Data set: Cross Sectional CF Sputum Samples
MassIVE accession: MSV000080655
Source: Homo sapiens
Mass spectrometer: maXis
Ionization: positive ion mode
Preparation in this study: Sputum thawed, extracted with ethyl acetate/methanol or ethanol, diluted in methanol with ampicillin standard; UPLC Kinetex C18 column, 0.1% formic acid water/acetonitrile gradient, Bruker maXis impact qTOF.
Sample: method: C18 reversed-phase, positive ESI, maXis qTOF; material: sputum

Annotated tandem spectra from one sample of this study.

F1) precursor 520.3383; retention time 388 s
strong (>30%): 104.1075 [C5H14NO+] 184.0730
medium (5-30%): 86.0953 [C5H12N+] 102.0575 124.1184 124.9978 135.0064 177.0732 201.1479 [C11H21O3+] 241.0383 255.1109 257.2395 276.7751 280.1421 282.1820 [C12H29NO4P+] 321.0039 321.7381 350.1558 421.2283 437.1949 461.0890 502.3220
Annotation: [M+H]+ of LPC 18:2, C26H50NO7P (rule-based lipid annotation). Double-bond position and branching are not determined.

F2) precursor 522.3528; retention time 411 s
strong (>30%): 184.0721
medium (5-30%): 48.0185 86.1065 97.0997 104.1076 [C5H14NO+] 109.0975 124.9970 125.1237 211.1312 339.2874 [C21H39O3+] 522.3488
weak (<5%): 98.9843 [H4O4P+] 113.1036 179.0654 185.0779 246.8944 247.2417 [C18H31+] 258.1045 311.8667 337.0992 386.1600 504.3154
Annotation: lysophosphatidylcholine; LPC 18:1; C26H52NO7P; [M+H]+.

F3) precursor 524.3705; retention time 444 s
strong (>30%): 184.0735
medium (5-30%): 74.0230 [C2H4NO2+] 86.0943 93.0669 104.1064 [C5H14NO+] 121.0678 128.9483 133.0872 153.1319 160.0370 [C2H11NO5P+] 184.0974 [C9H14NO3+] 185.0757 186.0762 242.0270 252.8964 310.2048 340.3162 341.3041 [C21H41O3+] 376.8568 465.2328 482.2996 524.3757 [C26H55NO7P+ (precursor)]
Annotation: Level 3: LPC 18:0 | C26H54NO7P | [M+H]+.

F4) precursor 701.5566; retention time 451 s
strong (>30%): 184.0733
medium (5-30%): 91.9181 112.0071 114.9250 124.9350 130.0683 135.0000 185.0716 204.9640 228.1363 [C8H23NO4P+] 261.1060 261.1382 320.2570 [C20H34NO2+] 324.2574 337.2614 400.0377 407.2547 [C20H40O6P+] 463.2524 566.1644 610.1445 681.4232 701.5590 [C39H78N2O6P+ (precursor)]
Annotation: Fragments are those of a sphingomyelin. Mass fits SM 34:2;O2, C39H77N2O6P, as [M+H]+. Sum composition; the individual chains are not resolved.

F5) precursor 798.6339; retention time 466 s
strong (>30%): 184.0723
medium (5-30%): 85.0986 112.9684 119.8330 125.0046 135.1131 146.9956 185.0708 186.0839 272.1482 343.2381 [C19H36O3P+] 365.3609 367.1110 408.0129 440.1891 531.2621 536.4017 546.0674 614.5565 736.3143 795.5809 796.6135
Annotation: ether phosphatidylcholine; PC O-38:3; C46H88NO7P; [M+H]+. Sum composition; the individual chains are not resolved.

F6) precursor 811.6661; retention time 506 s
strong (>30%): 184.0724
medium (5-30%): 109.0996 145.8530 166.0476 174.0521 [C3H13NO5P+] 186.0730 204.0824 209.0135 222.8909 262.9337 303.0135 314.9849 328.0446 339.2754 [C16H40N2O3P+] 395.2328 398.9048 472.3454 641.3102 757.4746 808.6034 809.5625 811.6713 [C47H92N2O6P+ (precursor)]
Annotation: Fragments are those of a sphingomyelin. Mass fits SM 42:3;O2, C47H91N2O6P, as [M+H]+.

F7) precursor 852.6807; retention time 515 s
strong (>30%): 184.0745
medium (5-30%): 115.0211 137.1312 138.0546 [C7H8NO2+] 140.0730 185.0824 185.1040 186.0708 213.0599 223.0844 [C11H13NO4+•] 226.9641 350.9050 366.0194 366.1401 374.7037 485.3181 503.3193 643.1104 659.2980 757.3617 794.6001 [C46H85NO7P+ (loss of C4H10)] 808.1734
Annotation: ether phosphatidylcholine; PC O-42:4; C50H94NO7P; [M+H]+.

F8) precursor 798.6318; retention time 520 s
strong (>30%): 184.0728
medium (5-30%): 106.0604 125.0006 [C2H6O4P+] 185.0791 194.9981 581.2431 659.2712 735.5200 796.6203 798.6330 [C46H89NO7P+ (precursor)]
weak (<5%): 86.0964 [C5H12N+] 96.1100 115.0762 [C6H11O2+] 165.1145 350.9413 418.2189 456.8730 494.5705 589.5834 590.5524 [C38H72NO3+] 637.3093 736.5219
Annotation: [M+H]+ of PC O-38:3, C46H88NO7P (rule-based lipid annotation). Only the total of carbons and double bonds is known.

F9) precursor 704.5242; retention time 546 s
strong (>30%): 184.0724
medium (5-30%): 86.1013 104.1042 108.9585 153.1247 158.9652 184.1050 185.0776 189.0489 234.0288 282.2727 285.9316 339.2847 340.2836 [C20H38NO3+] 360.7665 369.2702 395.9883 423.3432 423.8852 504.2957 587.2451 617.3938
Annotation: Level 3: PC 30:1 | C38H74NO8P | [M+H]+.

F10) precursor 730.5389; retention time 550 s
strong (>30%): 184.0740
medium (5-30%): 162.9957 168.9990 177.1635 [C13H21+] 177.7938 185.0744 185.1174 [C10H17O3+] 186.0788 202.0573 204.0799 [C15H10N+] 211.0392 [C13H7O3+] 313.1183 [C15H22O5P+] 339.2867 340.2923 352.0600 390.2734 392.2958 [C27H38NO+] 393.8869 401.0365 492.2363 514.8821 589.5505
Annotation: [M+H]+ of PC 32:2, C40H76NO8P (rule-based lipid annotation).

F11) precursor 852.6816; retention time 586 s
strong (>30%): 184.0729
medium (5-30%): 59.0570 63.0484 107.0496 [C7H7O+] 177.0126 183.9534 230.1387 [C11H20NO4+] 233.1174 [C14H17O3+] 254.8226 307.2224 362.7630 527.2695 575.5258 579.5292 666.6317 725.5444 [C42H78O7P+] 727.5516 [C41H78NO7P+•] 794.5258 795.5908 807.9858 850.6638 852.6782 [C50H95NO7P+ (precursor)]
Annotation: [M+H]+ of PC O-42:4, C50H94NO7P (rule-based lipid annotation).

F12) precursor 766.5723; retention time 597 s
strong (>30%): 184.0727
medium (5-30%): 80.9510 86.0955 [C5H12N+] 118.9665 124.9972 146.9884 154.0462 185.0768 216.9306 288.9517 320.0011 340.6910 383.2792 385.8795 408.0817 432.2677 432.3008 558.3022 636.6480 642.4697 710.5145 [C40H73NO7P+ (loss of C4H8)] 766.5670 [C44H81NO7P+ (precursor)]
Annotation: ether phosphatidylcholine; PC O-36:5; C44H80NO7P; [M+H]+.
